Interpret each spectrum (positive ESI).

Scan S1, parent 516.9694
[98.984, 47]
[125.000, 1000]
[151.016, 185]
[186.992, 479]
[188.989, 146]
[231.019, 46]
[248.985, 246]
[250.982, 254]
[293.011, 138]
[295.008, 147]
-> Not annotated. Observed at 489 s.

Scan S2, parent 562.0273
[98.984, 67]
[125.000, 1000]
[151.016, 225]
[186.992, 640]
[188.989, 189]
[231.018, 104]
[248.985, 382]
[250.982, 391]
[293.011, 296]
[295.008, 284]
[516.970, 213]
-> No annotation. Observed at 489 s.

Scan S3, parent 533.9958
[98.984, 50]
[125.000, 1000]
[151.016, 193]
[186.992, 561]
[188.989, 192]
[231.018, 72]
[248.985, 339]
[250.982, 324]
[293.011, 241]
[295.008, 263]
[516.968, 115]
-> No confident match or formula. Observed at 489 s.

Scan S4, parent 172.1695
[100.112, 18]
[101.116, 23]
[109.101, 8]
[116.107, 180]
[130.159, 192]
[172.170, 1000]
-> Ion C10H22NO+, likely [M+H]+ of C10H21NO; structure open. Likely class: Carboxylic acids and derivatives. Observed at 495 s.
Candidates for C10H21NO [M+H]+, with the chance of each: N,N-Dibutylacetamide, CCCCN(CCCC)C(C)=O (0.17); not listed (0.83)
Peak assignments: 172.170: precursor; 130.159: C8H20N+ loss of C2H2O; 116.107: C6H14NO+ loss of C4H8; 109.101: C8H13+ loss of C2H9NO; 100.112: C6H14N+ loss of C4H8O

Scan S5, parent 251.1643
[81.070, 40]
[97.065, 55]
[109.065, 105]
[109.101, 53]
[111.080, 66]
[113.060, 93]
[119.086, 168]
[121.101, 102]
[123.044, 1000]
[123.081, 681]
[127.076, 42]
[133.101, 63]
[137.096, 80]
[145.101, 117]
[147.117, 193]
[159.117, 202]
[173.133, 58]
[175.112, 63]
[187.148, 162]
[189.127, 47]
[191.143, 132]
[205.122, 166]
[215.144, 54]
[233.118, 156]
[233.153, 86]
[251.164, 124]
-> The ion is C15H23O3+. Observed at 501 s.
Peak assignments: 251.164: precursor; 233.153: C15H21O2+ loss of H2O; 215.144: C15H19O+ loss of 2 H2O; 205.122: C13H17O2+ loss of C2H6O; 191.143: C13H19O+ loss of C2H4O2; 189.127: C13H17O+ loss of C2H6O2; 187.148: C14H19+ loss of CH2O2 + H2O; 175.112: C12H15O+ loss of C3H8O2; 173.133: C13H17+ loss of C2H6O3; 159.117: C12H15+ loss of C3H8O3; 147.117: C11H15+ loss of C4H8O3; 145.101: C11H13+ loss of C4H10O3; 137.096: C9H13O+ loss of C6H10O2; 133.101: C10H13+ loss of C5H10O3; 127.076: C7H11O2+ loss of C8H12O; 123.044: C7H7O2+ loss of C8H16O; 121.101: C9H13+ loss of C6H10O3; 119.086: C9H11+ loss of C6H12O3; 113.060: C6H9O2+ loss of C9H14O; 111.080: C7H11O+ loss of C8H12O2; 109.101: C8H13+ loss of C7H10O3; 109.065: C7H9O+ loss of C8H14O2; 97.065: C6H9O+ loss of C9H14O2; 81.070: C6H9+ loss of C9H14O3

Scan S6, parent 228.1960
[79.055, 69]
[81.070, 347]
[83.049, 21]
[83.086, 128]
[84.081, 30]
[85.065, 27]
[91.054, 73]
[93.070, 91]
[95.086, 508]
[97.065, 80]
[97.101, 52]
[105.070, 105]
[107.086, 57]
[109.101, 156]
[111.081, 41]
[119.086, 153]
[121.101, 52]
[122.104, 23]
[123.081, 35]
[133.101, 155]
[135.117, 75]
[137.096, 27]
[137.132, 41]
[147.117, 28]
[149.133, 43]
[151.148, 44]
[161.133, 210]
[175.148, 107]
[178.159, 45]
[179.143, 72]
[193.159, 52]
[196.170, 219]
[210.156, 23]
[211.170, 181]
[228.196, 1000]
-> The ion is C13H26NO2+. Observed at 503 s.
Peak assignments: 228.196: precursor; 211.170: C13H23O2+ loss of NH3; 196.170: C12H22NO+ loss of CH4O; 193.159: C13H21O+ loss of H2O + NH3; 179.143: C12H19O+ loss of CH7NO; 178.159: C12H20N+ loss of CH6O2; 175.148: C13H19+ loss of 2 H2O + NH3; 161.133: C12H17+ loss of CH9NO2; 151.148: C11H19+ loss of C2H7NO2; 149.133: C11H17+ loss of C2H9NO2; 147.117: C11H15+ loss of C2H11NO2; 137.132: C10H17+ loss of C3H9NO2; 135.117: C10H15+ loss of C3H11NO2; 133.101: C10H13+ loss of C3H13NO2; 121.101: C9H13+ loss of C4H13NO2; 119.086: C9H11+ loss of C4H15NO2; 111.081: C7H11O+ loss of C6H15NO; 109.101: C8H13+ loss of C5H13NO2; 107.086: C8H11+ loss of C5H15NO2; 105.070: C8H9+ loss of C5H17NO2; 97.101: C7H13+ loss of C6H13NO2; 97.065: C6H9O+ loss of C7H17NO; 95.086: C7H11+ loss of C6H15NO2; 93.070: C7H9+ loss of C6H17NO2; 91.054: C7H7+ loss of C6H19NO2; 85.065: C5H9O+ loss of C8H17NO; 84.081: C5H10N+ loss of C8H16O2; 83.086: C6H11+ loss of C7H15NO2; 83.049: C5H7O+ loss of C8H19NO; 81.070: C6H9+ loss of C7H17NO2; 79.055: C6H7+ loss of C7H19NO2

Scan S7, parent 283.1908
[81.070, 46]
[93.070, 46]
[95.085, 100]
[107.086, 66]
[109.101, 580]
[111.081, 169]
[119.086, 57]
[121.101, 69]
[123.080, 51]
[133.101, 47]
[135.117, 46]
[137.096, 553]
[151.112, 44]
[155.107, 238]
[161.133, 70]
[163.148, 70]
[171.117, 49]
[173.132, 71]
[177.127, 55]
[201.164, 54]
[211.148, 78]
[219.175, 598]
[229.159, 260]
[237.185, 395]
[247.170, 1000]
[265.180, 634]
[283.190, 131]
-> The ion is C16H27O4+. Observed at 514 s.
Peak assignments: 283.190: precursor; 265.180: C16H25O3+ loss of H2O; 247.170: C16H23O2+ loss of 2 H2O; 237.185: C15H25O2+ loss of CH2O2; 229.159: C16H21O+ loss of 3 H2O; 219.175: C15H23O+ loss of CH2O2 + H2O; 211.148: C16H19+ loss of H8O4; 201.164: C15H21+ loss of CH6O4; 177.127: C12H17O+ loss of C4H10O3; 173.132: C13H17+ loss of C3H10O4; 171.117: C13H15+ loss of C3H12O4; 163.148: C12H19+ loss of C4H8O4; 161.133: C12H17+ loss of C4H10O4; 155.107: C9H15O2+ loss of C7H12O2; 151.112: C10H15O+ loss of C6H12O3; 137.096: C9H13O+ loss of C7H14O3; 135.117: C10H15+ loss of C6H12O4; 133.101: C10H13+ loss of C6H14O4; 121.101: C9H13+ loss of C7H14O4; 119.086: C9H11+ loss of C7H16O4; 111.081: C7H11O+ loss of C9H16O3; 109.101: C8H13+ loss of C8H14O4; 107.086: C8H11+ loss of C8H16O4; 95.085: C7H11+ loss of C9H16O4; 93.070: C7H9+ loss of C9H18O4; 81.070: C6H9+

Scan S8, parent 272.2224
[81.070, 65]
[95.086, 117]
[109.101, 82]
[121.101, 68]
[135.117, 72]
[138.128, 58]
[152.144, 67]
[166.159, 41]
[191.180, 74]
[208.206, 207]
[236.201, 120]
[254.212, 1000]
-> Ion C15H30NO3+, likely [M+H]+ of C15H29NO3; structure open. Observed at 517 s.
Candidates for C15H29NO3 [M+H]+, with the chance of each: 15-amino-15-oxopentadecanoic acid, NC(=O)CCCCCCCCCCCCCC(=O)O (in silico) (0.16); not listed (0.84)
Peak assignments: 254.212: C15H28NO2+ loss of H2O; 236.201: C15H26NO+ loss of 2 H2O; 208.206: C14H26N+ loss of CH2O2 + H2O; 191.180: C14H23+ loss of CH7NO3; 166.159: C11H20N+ loss of C4H10O3; 152.144: C10H18N+ loss of C5H12O3; 138.128: C9H16N+ loss of C6H14O3; 135.117: C10H15+ loss of C5H15NO3; 121.101: C9H13+ loss of C6H17NO3; 109.101: C8H13+ loss of C7H17NO3; 95.086: C7H11+ loss of C8H19NO3; 81.070: C6H9+ loss of C9H21NO3

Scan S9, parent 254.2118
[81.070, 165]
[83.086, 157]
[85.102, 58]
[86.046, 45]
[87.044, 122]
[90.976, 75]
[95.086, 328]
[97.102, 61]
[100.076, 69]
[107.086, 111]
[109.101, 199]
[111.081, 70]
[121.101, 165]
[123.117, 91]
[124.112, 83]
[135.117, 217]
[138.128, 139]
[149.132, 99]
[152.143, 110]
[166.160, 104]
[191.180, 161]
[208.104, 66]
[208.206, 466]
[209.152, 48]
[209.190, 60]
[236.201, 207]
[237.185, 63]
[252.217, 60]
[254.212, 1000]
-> The ion is C15H28NO2+. Observed at 519 s.
Peak assignments: 254.212: precursor; 237.185: C15H25O2+ loss of NH3; 236.201: C15H26NO+ loss of H2O; 209.190: C14H25O+ loss of CH3NO; 208.206: C14H26N+ loss of CH2O2; 191.180: C14H23+ loss of CH5NO2; 166.160: C11H20N+ loss of C4H8O2; 152.143: C10H18N+ loss of C5H10O2; 149.132: C11H17+ loss of C4H11NO2; 138.128: C9H16N+ loss of C6H12O2; 135.117: C10H15+ loss of C5H13NO2; 124.112: C8H14N+ loss of C7H14O2; 123.117: C9H15+ loss of C6H13NO2; 121.101: C9H13+ loss of C6H15NO2; 111.081: C7H11O+ loss of C8H17NO; 109.101: C8H13+ loss of C7H15NO2; 107.086: C8H11+ loss of C7H17NO2; 100.076: C5H10NO+ loss of C10H18O; 97.102: C7H13+ loss of C8H15NO2; 95.086: C7H11+ loss of C8H17NO2; 87.044: C4H7O2+ loss of C11H21N; 85.102: C6H13+ loss of C9H15NO2; 83.086: C6H11+ loss of C9H17NO2; 81.070: C6H9+ loss of C9H19NO2

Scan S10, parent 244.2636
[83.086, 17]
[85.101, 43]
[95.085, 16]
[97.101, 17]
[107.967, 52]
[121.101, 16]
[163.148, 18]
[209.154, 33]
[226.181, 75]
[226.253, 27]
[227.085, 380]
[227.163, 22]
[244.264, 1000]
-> No annotation. Observed at 522 s.

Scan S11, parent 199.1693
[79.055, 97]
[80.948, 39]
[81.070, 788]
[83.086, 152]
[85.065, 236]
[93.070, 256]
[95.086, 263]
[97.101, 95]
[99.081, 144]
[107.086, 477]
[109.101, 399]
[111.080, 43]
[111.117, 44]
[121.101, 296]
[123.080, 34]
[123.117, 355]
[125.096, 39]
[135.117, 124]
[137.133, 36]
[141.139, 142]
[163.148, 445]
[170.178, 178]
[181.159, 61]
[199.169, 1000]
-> The ion is C12H23O2+. Observed at 526 s.
Peak assignments: 199.169: precursor; 181.159: C12H21O+ loss of H2O; 163.148: C12H19+ loss of 2 H2O; 137.133: C10H17+ loss of C2H6O2; 135.117: C10H15+ loss of C2H8O2; 125.096: C8H13O+ loss of C4H10O; 123.117: C9H15+ loss of C3H8O2; 121.101: C9H13+ loss of C3H10O2; 111.117: C8H15+ loss of C4H8O2; 111.080: C7H11O+ loss of C5H12O; 109.101: C8H13+ loss of C4H10O2; 107.086: C8H11+ loss of C4H12O2; 99.081: C6H11O+ loss of C6H12O; 97.101: C7H13+ loss of C5H10O2; 95.086: C7H11+ loss of C5H12O2; 93.070: C7H9+ loss of C5H14O2; 85.065: C5H9O+ loss of C7H14O; 83.086: C6H11+ loss of C6H12O2; 81.070: C6H9+ loss of C6H14O2; 79.055: C6H7+ loss of C6H16O2

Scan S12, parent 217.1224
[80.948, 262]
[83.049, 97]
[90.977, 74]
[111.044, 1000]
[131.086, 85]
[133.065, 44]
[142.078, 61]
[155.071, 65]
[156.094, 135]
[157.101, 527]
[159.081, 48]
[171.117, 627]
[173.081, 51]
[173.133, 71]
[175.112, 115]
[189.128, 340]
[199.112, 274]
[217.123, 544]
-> The ion is C14H17O2+. Observed at 532 s.
Peak assignments: 217.123: precursor; 199.112: C14H15O+ loss of H2O; 189.128: C13H17O+ loss of CO; 175.112: C12H15O+ loss of C2H2O; 173.133: C13H17+ loss of CO2; 171.117: C13H15+ loss of CH2O2; 159.081: C11H11O+ loss of C3H6O; 157.101: C12H13+ loss of C2H4O2; 156.094: C12H12+•; 133.065: C9H9O+ loss of C5H8O; 131.086: C10H11+ loss of C4H6O2; 111.044: C6H7O2+ loss of C8H10; 83.049: C5H7O+ loss of C9H10O

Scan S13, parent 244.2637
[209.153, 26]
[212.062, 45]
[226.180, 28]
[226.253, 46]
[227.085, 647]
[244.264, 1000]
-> Unassigned. Observed at 534 s.

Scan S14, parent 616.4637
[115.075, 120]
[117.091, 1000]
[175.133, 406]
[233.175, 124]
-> [M+NH4]+ of C30H62O11: PPG (10), CC(O)COC(C)COC(C)COC(C)COC(C)COC(C)COC(C)COC(C)COC(C)COC(C)CO, or an isomer much like it. Likely class: Organooxygen compounds. Observed at 536 s.
Candidates for C30H62O11 [M+NH4]+, with the chance of each: PPG (10), CC(O)COC(C)COC(C)COC(C)COC(C)COC(C)COC(C)COC(C)COC(C)COC(C)CO (0.48); CC(O)COC(C)COC(C)COC(C)COC(C)COCC(C)OCC(C)OCC(C)OCC(C)OCC(C)O (0.10); not listed (0.42)
Peak assignments: 233.175: C12H25O4+; 175.133: C9H19O3+; 117.091: C6H13O2+; 115.075: C6H11O2+

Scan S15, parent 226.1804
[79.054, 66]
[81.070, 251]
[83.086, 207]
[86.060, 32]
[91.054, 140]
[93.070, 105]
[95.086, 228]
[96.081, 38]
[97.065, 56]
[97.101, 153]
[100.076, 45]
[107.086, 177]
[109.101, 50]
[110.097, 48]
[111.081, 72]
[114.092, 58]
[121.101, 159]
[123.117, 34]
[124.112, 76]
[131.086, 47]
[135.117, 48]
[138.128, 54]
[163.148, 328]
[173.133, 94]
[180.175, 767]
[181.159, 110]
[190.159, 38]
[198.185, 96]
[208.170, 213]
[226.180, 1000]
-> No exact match. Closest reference: Brassylic acid, O=C(O)CCCCCCCCCCCC(=O)O ([M+H-H2O]+ 227.1642), shifted by -0.9840 (+HN -O). 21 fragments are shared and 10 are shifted. Ion formula C13H24NO2+. Probably O replaced by NH (such as acid to amide); the site is not known. The link is tentative. Observed at 537 s.
Peak assignments: 226.180: precursor; 208.170: C13H22NO+ loss of H2O; 190.159: C13H20N+ loss of 2 H2O; 181.159: C12H21O+ loss of CH3NO; 180.175: C12H22N+ loss of CH2O2; 173.133: C13H17+ loss of 2 H2O + NH3; 163.148: C12H19+ loss of CH5NO2; 138.128: C9H16N+ loss of C4H8O2; 135.117: C10H15+ loss of C3H9NO2; 131.086: C10H11+ loss of C3H13NO2; 124.112: C8H14N+ loss of C5H10O2; 123.117: C9H15+ loss of C4H9NO2; 121.101: C9H13+ loss of C4H11NO2; 114.092: C6H12NO+ loss of C7H12O; 111.081: C7H11O+ loss of C6H13NO; 110.097: C7H12N+ loss of C6H12O2; 109.101: C8H13+ loss of C5H11NO2; 107.086: C8H11+ loss of C5H13NO2; 100.076: C5H10NO+ loss of C8H14O; 97.101: C7H13+ loss of C6H11NO2; 97.065: C6H9O+ loss of C7H15NO; 96.081: C6H10N+ loss of C7H14O2; 95.086: C7H11+ loss of C6H13NO2; 93.070: C7H9+ loss of C6H15NO2; 91.054: C7H7+ loss of C6H17NO2; 83.086: C6H11+ loss of C7H13NO2; 81.070: C6H9+ loss of C7H15NO2; 79.054: C6H7+ loss of C7H17NO2

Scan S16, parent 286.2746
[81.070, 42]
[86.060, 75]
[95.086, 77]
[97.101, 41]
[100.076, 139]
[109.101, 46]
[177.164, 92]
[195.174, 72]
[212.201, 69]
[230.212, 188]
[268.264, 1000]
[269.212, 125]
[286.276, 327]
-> Ion C17H36NO2+, likely [M+H]+ of C17H35NO2; structure open. Observed at 545 s.
Peak assignments: 286.276: precursor; 268.264: C17H34NO+ loss of H2O; 230.212: C13H28NO2+ loss of C4H8; 212.201: C13H26NO+ loss of C4H10O; 109.101: C8H13+ loss of C9H23NO2; 100.076: C5H10NO+ loss of C12H26O; 97.101: C7H13+ loss of C10H23NO2; 95.086: C7H11+ loss of C10H25NO2; 86.060: C4H8NO+; 81.070: C6H9+

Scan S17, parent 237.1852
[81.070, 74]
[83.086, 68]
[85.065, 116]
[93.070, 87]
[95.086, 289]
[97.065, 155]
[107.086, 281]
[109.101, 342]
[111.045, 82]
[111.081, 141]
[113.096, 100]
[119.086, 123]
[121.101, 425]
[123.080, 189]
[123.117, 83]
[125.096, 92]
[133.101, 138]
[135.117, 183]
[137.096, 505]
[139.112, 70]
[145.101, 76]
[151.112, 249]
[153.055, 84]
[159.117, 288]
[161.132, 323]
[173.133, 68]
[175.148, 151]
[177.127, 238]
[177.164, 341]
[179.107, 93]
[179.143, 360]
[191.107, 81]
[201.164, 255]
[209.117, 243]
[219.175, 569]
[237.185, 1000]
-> The ion is C15H25O2+. Likely class: Prenol lipids. Observed at 550 s.
Peak assignments: 237.185: precursor; 219.175: C15H23O+ loss of H2O; 201.164: C15H21+ loss of 2 H2O; 179.143: C12H19O+ loss of C3H6O; 179.107: C11H15O2+ loss of C4H10; 177.164: C13H21+ loss of C2H4O2; 177.127: C12H17O+ loss of C3H8O; 175.148: C13H19+ loss of C2H6O2; 173.133: C13H17+ loss of C2H8O2; 161.132: C12H17+ loss of C3H8O2; 159.117: C12H15+ loss of C3H10O2; 151.112: C10H15O+ loss of C5H10O; 139.112: C9H15O+ loss of C6H10O; 137.096: C9H13O+ loss of C6H12O; 135.117: C10H15+ loss of C5H10O2; 133.101: C10H13+ loss of C5H12O2; 125.096: C8H13O+ loss of C7H12O; 123.117: C9H15+ loss of C6H10O2; 121.101: C9H13+ loss of C6H12O2; 119.086: C9H11+ loss of C6H14O2; 113.096: C7H13O+ loss of C8H12O; 111.081: C7H11O+ loss of C8H14O; 111.045: C6H7O2+ loss of C9H18; 109.101: C8H13+ loss of C7H12O2; 107.086: C8H11+ loss of C7H14O2; 97.065: C6H9O+ loss of C9H16O; 95.086: C7H11+ loss of C8H14O2; 93.070: C7H9+ loss of C8H16O2; 85.065: C5H9O+ loss of C10H16O; 83.086: C6H11+ loss of C9H14O2; 81.070: C6H9+ loss of C9H16O2

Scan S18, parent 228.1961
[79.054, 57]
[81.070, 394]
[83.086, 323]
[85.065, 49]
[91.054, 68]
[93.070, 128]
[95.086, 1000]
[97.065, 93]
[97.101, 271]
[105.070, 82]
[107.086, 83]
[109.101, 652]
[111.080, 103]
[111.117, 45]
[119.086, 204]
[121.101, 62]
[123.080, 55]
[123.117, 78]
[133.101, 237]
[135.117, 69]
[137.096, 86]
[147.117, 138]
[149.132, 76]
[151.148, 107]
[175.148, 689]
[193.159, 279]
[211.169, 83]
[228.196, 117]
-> The ion is C13H26NO2+. Likely class: Fatty Acyls. Observed at 551 s.
Peak assignments: 228.196: precursor; 211.169: C13H23O2+ loss of NH3; 193.159: C13H21O+ loss of H2O + NH3; 175.148: C13H19+ loss of 2 H2O + NH3; 151.148: C11H19+ loss of C2H7NO2; 149.132: C11H17+ loss of C2H9NO2; 147.117: C11H15+ loss of C2H11NO2; 135.117: C10H15+ loss of C3H11NO2; 133.101: C10H13+ loss of C3H13NO2; 123.117: C9H15+ loss of C4H11NO2; 121.101: C9H13+ loss of C4H13NO2; 119.086: C9H11+ loss of C4H15NO2; 111.117: C8H15+ loss of C5H11NO2; 111.080: C7H11O+ loss of C6H15NO; 109.101: C8H13+ loss of C5H13NO2; 107.086: C8H11+ loss of C5H15NO2; 105.070: C8H9+ loss of C5H17NO2; 97.101: C7H13+ loss of C6H13NO2; 97.065: C6H9O+ loss of C7H17NO; 95.086: C7H11+ loss of C6H15NO2; 93.070: C7H9+ loss of C6H17NO2; 91.054: C7H7+ loss of C6H19NO2; 85.065: C5H9O+ loss of C8H17NO; 83.086: C6H11+ loss of C7H15NO2; 81.070: C6H9+ loss of C7H17NO2; 79.054: C6H7+ loss of C7H19NO2

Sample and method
Source given for the study: Ocean Environmental Samples
Acquired on: Q Exactive
Study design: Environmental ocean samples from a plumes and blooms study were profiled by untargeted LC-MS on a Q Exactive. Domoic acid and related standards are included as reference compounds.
Method: Q Exactive LC-MS
Title: 220420 PlumesBlooms EnvMetabOrbi
Tags: Ocean
